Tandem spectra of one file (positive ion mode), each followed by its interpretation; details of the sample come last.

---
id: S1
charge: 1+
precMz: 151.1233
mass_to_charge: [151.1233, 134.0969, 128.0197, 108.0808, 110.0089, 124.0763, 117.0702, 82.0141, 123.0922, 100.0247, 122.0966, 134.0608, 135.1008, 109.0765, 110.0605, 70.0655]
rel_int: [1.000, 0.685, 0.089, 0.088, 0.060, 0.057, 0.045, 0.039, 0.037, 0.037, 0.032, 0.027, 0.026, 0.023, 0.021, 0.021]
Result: Composition C9H15N2+; not identified further. (p = 0.97). RT = 52 s.
Assigned peaks: m/z 108.0808 C7H10N+ (loss of C2H5N) | m/z 122.0966 C8H12N+ (loss of CH3N) | m/z 134.0969 C9H12N+ (loss of NH3) | m/z 151.1233 precursor

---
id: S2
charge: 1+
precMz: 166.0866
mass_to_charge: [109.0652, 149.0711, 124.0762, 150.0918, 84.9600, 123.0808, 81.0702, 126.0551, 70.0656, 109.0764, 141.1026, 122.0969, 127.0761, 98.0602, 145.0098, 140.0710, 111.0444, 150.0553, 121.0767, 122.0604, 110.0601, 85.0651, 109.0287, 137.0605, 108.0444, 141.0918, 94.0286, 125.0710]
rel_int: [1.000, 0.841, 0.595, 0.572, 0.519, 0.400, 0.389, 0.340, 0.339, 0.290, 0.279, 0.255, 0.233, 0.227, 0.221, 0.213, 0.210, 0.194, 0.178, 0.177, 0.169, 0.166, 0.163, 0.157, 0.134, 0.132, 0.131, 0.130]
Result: Composition C9H12NO2+; not identified further. (p = 0.97). RT = 52 s.
Assigned peaks: m/z 70.0656 C4H8N+ (loss of C5H4O2) | m/z 81.0702 C6H9+ (loss of C3H3NO2) | m/z 85.0651 C5H9O+ (loss of C4H3NO) | m/z 94.0286 C5H4NO+ (loss of C4H8O) | m/z 98.0602 C5H8NO+ (loss of C4H4O) | m/z 108.0444 C6H6NO+ (loss of C3H6O) | m/z 109.0287 C6H5O2+ (loss of C3H7N) | m/z 109.0652 C7H9O+ (loss of C2H3NO) | m/z 110.0601 C6H8NO+ (loss of C3H4O) | m/z 111.0444 C6H7O2+ (loss of C3H5N) | m/z 122.0604 C7H8NO+ (loss of C2H4O) | m/z 122.0969 C8H12N+ (loss of CO2) | m/z 124.0762 C7H10NO+ (loss of C2H2O) | m/z 126.0551 C6H8NO2+ (loss of C3H4) | m/z 127.0761 C7H11O2+ (loss of C2HN) | m/z 137.0605 C8H9O2+ (loss of CH3N) | m/z 140.0710 C7H10NO2+ (loss of C2H2) | m/z 150.0553 C8H8NO2+ (loss of CH4)

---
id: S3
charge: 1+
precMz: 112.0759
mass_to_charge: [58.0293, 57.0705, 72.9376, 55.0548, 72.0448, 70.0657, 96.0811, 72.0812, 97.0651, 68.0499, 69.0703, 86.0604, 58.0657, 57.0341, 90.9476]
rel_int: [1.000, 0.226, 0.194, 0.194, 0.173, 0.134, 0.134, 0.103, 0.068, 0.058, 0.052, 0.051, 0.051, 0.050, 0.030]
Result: Composition C6H10NO+; not identified further. (p = 1.00). RT = 52 s.
Assigned peaks: m/z 55.0548 C4H7+ (loss of C2H3NO) | m/z 57.0341 C3H5O+ (loss of C3H5N) | m/z 57.0705 C4H9+ (loss of C2HNO) | m/z 58.0293 C2H4NO+ (loss of C4H6) | m/z 58.0657 C3H8N+ (loss of C3H2O) | m/z 68.0499 C4H6N+ (loss of C2H4O) | m/z 69.0703 C5H9+ (loss of HNCO) | m/z 70.0657 C4H8N+ (loss of C2H2O) | m/z 72.0448 C3H6NO+ (loss of C3H4) | m/z 86.0604 C4H8NO+ (loss of C2H2)

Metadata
Organism or sample type: Homo sapiens
Mass spectrometer: Q Exactive
Treatment: peroxymonosulfate bleaching
Material: tooth crown (enamel and dentin)
Method: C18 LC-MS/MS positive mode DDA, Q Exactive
Data set: phase 3 300 human teeth samples
Keywords: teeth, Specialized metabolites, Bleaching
